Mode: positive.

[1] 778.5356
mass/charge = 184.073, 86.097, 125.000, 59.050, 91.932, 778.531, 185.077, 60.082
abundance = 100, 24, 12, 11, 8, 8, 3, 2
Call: Fragments are those of a phosphatidylcholine. Mass fits PC 36:6, C44H76NO8P, as [M+H]+. Sum composition; the individual chains are not resolved. tR 10.0 min.

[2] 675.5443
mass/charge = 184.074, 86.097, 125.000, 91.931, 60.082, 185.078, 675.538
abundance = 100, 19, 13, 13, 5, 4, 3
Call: sphingomyelin; SM 32:1;O2; C37H75N2O6P; [M+H]+. tR 10.1 min.

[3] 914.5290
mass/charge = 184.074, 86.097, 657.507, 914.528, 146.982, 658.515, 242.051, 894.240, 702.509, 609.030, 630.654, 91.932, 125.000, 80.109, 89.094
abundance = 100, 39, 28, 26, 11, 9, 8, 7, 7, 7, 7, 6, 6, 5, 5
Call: No annotation. tR 10.1 min.

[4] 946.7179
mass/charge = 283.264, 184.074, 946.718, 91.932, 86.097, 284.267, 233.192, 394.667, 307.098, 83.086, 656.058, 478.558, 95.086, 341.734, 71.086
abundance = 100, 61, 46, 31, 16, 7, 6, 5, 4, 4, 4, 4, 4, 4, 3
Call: Unassigned. tR 10.2 min.

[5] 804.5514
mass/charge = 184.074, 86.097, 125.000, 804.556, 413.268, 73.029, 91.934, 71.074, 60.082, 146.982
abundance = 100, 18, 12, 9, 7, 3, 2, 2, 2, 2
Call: C46H79NO8P+; most likely C46H78NO8P as [M+H]+. No structure assigned. Likely class: Glycerophospholipids. Confidence 0.98. tR 10.2 min.

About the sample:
Sample origin: Homo sapiens
Acquired on: Q-Exactive
Preparation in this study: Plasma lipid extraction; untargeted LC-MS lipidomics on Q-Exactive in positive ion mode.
Clinical group: early-stage lung cancer
Method: positive mode LC-MS, Q-Exactive
Material: plasma
Study: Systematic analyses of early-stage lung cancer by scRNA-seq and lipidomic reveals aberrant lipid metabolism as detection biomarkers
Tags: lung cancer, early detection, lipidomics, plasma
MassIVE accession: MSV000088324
